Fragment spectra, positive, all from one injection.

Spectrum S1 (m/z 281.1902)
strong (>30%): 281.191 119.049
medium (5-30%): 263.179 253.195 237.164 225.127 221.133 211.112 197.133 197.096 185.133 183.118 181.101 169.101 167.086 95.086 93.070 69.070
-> Composition C20H25O+; not identified further. Confidence 0.98. Elutes at 5.1 min.
Annotated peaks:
- m/z 281.191 C20H25O+ precursor
- m/z 263.179 C20H23+ (loss of H2O)
- m/z 253.195 C19H25+ (loss of CO)
- m/z 237.164 C18H21+ (loss of C2H4O)
- m/z 225.127 C16H17O+ (loss of C4H8)
- m/z 221.133 C17H17+ (loss of C3H8O)
- m/z 211.112 C15H15O+ (loss of C5H10)
- m/z 197.133 C15H17+ (loss of C5H8O)
- m/z 197.096 C14H13O+ (loss of C6H12)
- m/z 185.133 C14H17+ (loss of C6H8O)
- m/z 183.118 C14H15+ (loss of C6H10O)
- m/z 181.101 C14H13+
- m/z 169.101 C13H13+
- m/z 167.086 C13H11+
- m/z 119.049 C8H7O+
- m/z 95.086 C7H11+
- m/z 93.070 C7H9+
- m/z 69.070 C5H9+

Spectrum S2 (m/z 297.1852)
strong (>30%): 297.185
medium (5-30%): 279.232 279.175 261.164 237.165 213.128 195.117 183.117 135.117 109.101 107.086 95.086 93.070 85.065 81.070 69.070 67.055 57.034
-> Composition C20H25O2+; not identified further. Confidence 1.00. Elutes at 5.1 min.
Annotated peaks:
- m/z 297.185 C20H25O2+ precursor
- m/z 279.175 C20H23O+ (loss of H2O)
- m/z 261.164 C20H21+ (loss of 2 H2O)
- m/z 237.165 C18H21+ (loss of C2H4O2)
- m/z 213.128 C15H17O+ (loss of C5H8O)
- m/z 195.117 C15H15+
- m/z 183.117 C14H15+
- m/z 135.117 C10H15+
- m/z 109.101 C8H13+
- m/z 107.086 C8H11+
- m/z 95.086 C7H11+
- m/z 93.070 C7H9+
- m/z 85.065 C5H9O+
- m/z 81.070 C6H9+
- m/z 69.070 C5H9+
- m/z 67.055 C5H7+
- m/z 57.034 C3H5O+

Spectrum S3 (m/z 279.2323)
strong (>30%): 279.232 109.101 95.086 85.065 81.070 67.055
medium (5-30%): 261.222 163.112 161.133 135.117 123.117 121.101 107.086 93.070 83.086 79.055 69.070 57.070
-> Composition C18H31O2+; not identified further. Likely class: Fatty Acyls. Confidence 1.00. Elutes at 5.1 min.
Annotated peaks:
- m/z 279.232 C18H31O2+ precursor
- m/z 261.222 C18H29O+ (loss of H2O)
- m/z 163.112 C11H15O+
- m/z 161.133 C12H17+
- m/z 135.117 C10H15+
- m/z 123.117 C9H15+
- m/z 121.101 C9H13+
- m/z 109.101 C8H13+
- m/z 107.086 C8H11+
- m/z 95.086 C7H11+
- m/z 93.070 C7H9+
- m/z 85.065 C5H9O+
- m/z 83.086 C6H11+
- m/z 81.070 C6H9+
- m/z 79.055 C6H7+
- m/z 69.070 C5H9+
- m/z 67.055 C5H7+
- m/z 57.070 C4H9+

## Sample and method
Source given for the study: environmental samples
Instrument: Q Exactive
Preparation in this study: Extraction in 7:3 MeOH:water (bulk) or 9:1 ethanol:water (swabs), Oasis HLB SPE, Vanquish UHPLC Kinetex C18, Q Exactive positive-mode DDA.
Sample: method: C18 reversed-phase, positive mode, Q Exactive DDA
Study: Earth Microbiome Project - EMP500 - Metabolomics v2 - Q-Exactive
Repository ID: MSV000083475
